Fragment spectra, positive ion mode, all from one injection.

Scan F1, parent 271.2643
55.0553 | 101 C4H7+
57.0710 | 469 C4H9+
69.0708 | 208 C5H9+
71.0864 | 268 C5H11+
73.0654 | 60 C4H9O+
81.0705 | 73 C6H9+
83.0864 | 159 C6H11+
85.1021 | 174 C6H13+
89.0606 | 86
95.0861 | 75 C7H11+
97.1018 | 127 C7H13+
103.0760 | 363 C5H11O2+
109.1016 | 58 C8H13+
117.0915 | 238 C6H13O2+
125.0962 | 50 C8H13O+
131.1065 | 80 C7H15O2+
135.1171 | 63 C10H15+
271.2632 | 1000 precursor
ID: C17H35O2+; most likely C17H34O2 as [M+H]+. No structure assigned. RT = 634 s.
Chance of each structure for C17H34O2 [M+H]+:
Methyl hexadecanoate, CCCCCCCCCCCCCCCC(=O)OC (38%)
other (62%)

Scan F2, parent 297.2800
57.0709 | 739 C4H9+
67.0553 | 252 C5H7+
69.0708 | 958 C5H9+
71.0865 | 609 C5H11+
81.0707 | 684 C6H9+
83.0864 | 780 C6H11+
95.0862 | 782 C7H11+
97.0653 | 218 C6H9O+
97.1020 | 833 C7H13+
109.1017 | 645 C8H13+
111.0813 | 211 C7H11O+
111.1175 | 447 C8H15+
121.1016 | 601 C9H13+
135.1173 | 973 C10H15+
149.1327 | 687 C11H17+
247.2431 | 1000 C18H31+ loss of CH6O2
265.2541 | 566 C18H33O+ loss of CH4O
283.0312 | 492
ID: The ion is C19H37O2+. RT = 633 s

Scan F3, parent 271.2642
55.0553 | 112 C4H7+
57.0710 | 522 C4H9+
69.0709 | 228 C5H9+
71.0865 | 328 C5H11+
73.0656 | 51 C4H9O+
81.0708 | 72 C6H9+
83.0864 | 196 C6H11+
85.1020 | 178 C6H13+
89.0607 | 63
95.0864 | 87 C7H11+
97.0652 | 55 C6H9O+
97.1018 | 134 C7H13+
103.0759 | 357 C5H11O2+
111.0808 | 56 C7H11O+
117.0915 | 236 C6H13O2+
125.0963 | 56 C8H13O+
131.1070 | 61 C7H15O2+
271.2631 | 1000 precursor
ID: C17H35O2+; most likely C17H34O2 as [M+H]+. No structure assigned. Class: Fatty Acyls. RT = 631 s.
Chance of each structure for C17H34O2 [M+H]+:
Methyl hexadecanoate, CCCCCCCCCCCCCCCC(=O)OC (38%)
other (62%)

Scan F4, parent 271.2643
55.0553 | 111 C4H7+
57.0710 | 551 C4H9+
69.0708 | 198 C5H9+
71.0864 | 288 C5H11+
81.0707 | 68 C6H9+
83.0864 | 153 C6H11+
85.1020 | 166 C6H13+
89.0602 | 58
95.0861 | 93 C7H11+
97.0655 | 63 C6H9O+
97.1019 | 131 C7H13+
103.0759 | 381 C5H11O2+
111.0807 | 55 C7H11O+
117.0915 | 196 C6H13O2+
131.1069 | 84 C7H15O2+
139.1119 | 51 C9H15O+
149.1327 | 51 C11H17+
271.2632 | 1000 precursor
ID: C17H35O2+; most likely C17H34O2 as [M+H]+. No structure assigned. Class: Fatty Acyls. RT = 630 s.
Chance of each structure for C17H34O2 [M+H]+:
Methyl hexadecanoate, CCCCCCCCCCCCCCCC(=O)OC (38%)
other (62%)

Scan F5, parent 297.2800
55.0554 | 456 C4H7+
57.0711 | 700 C4H9+
69.0711 | 809 C5H9+
71.0868 | 285 C5H11+
81.0710 | 616 C6H9+
83.0867 | 807 C6H11+
95.0866 | 701 C7H11+
97.0656 | 274 C6H9O+
97.1018 | 1000 C7H13+
109.1021 | 250 C8H13+
111.1178 | 493 C8H15+
121.1017 | 987 C9H13+
135.1175 | 667 C10H15+
149.1335 | 718 C11H17+
163.1489 | 469 C12H19+
247.2416 | 871
265.2536 | 504 C18H33O+ loss of CH4O
283.0317 | 433
ID: The ion is C19H37O2+. RT = 636 s

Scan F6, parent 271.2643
55.0553 | 106 C4H7+
57.0710 | 500 C4H9+
69.0709 | 214 C5H9+
71.0864 | 297 C5H11+
81.0706 | 77 C6H9+
83.0864 | 181 C6H11+
85.1020 | 151 C6H13+
95.0861 | 91 C7H11+
97.0656 | 74 C6H9O+
97.1018 | 126 C7H13+
103.0759 | 362 C5H11O2+
109.1018 | 50 C8H13+
117.0915 | 206 C6H13O2+
121.1014 | 60 C9H13+
125.0967 | 49 C8H13O+
131.1070 | 70 C7H15O2+
135.1170 | 58 C10H15+
271.2632 | 1000 precursor
ID: C17H35O2+; most likely C17H34O2 as [M+H]+. No structure assigned. RT = 633 s.
Chance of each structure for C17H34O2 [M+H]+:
Methyl hexadecanoate, CCCCCCCCCCCCCCCC(=O)OC (38%)
other (62%)

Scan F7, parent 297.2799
55.0552 | 191 C4H7+
57.0709 | 561 C4H9+
69.0709 | 762 C5H9+
71.0864 | 619 C5H11+
81.0707 | 557 C6H9+
83.0863 | 887 C6H11+
93.0705 | 220 C7H9+
95.0862 | 828 C7H11+
97.1018 | 1000 C7H13+
107.0861 | 632 C8H11+
109.1020 | 447 C8H13+
111.1174 | 250 C8H15+
121.1017 | 714 C9H13+
135.1172 | 945 C10H15+
149.1324 | 756 C11H17+
163.1487 | 195 C12H19+
247.2417 | 891
265.2542 | 447 C18H33O+ loss of CH4O
ID: The ion is C19H37O2+. RT = 631 s

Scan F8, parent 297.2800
57.0709 | 554 C4H9+
69.0708 | 583 C5H9+
71.0865 | 521 C5H11+
81.0708 | 509 C6H9+
83.0863 | 465 C6H11+
85.1020 | 216 C6H13+
95.0863 | 604 C7H11+
97.1019 | 1000 C7H13+
109.1017 | 216 C8H13+
111.1175 | 420 C8H15+
121.1019 | 661 C9H13+
125.0962 | 206 C8H13O+
135.1167 | 658 C10H15+
149.1330 | 569 C11H17+
163.1487 | 438 C12H19+
247.2413 | 645
265.2522 | 419
281.0511 | 205
ID: The ion is C19H37O2+. RT = 630 s

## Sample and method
Organism or sample type: Streptomyces coelicolor
Instrument: Diones UltiMate 3000
Preparation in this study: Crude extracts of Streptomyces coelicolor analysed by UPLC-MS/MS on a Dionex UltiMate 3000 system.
Project: Streptomyces data August 2019
Keywords: Streptomyces
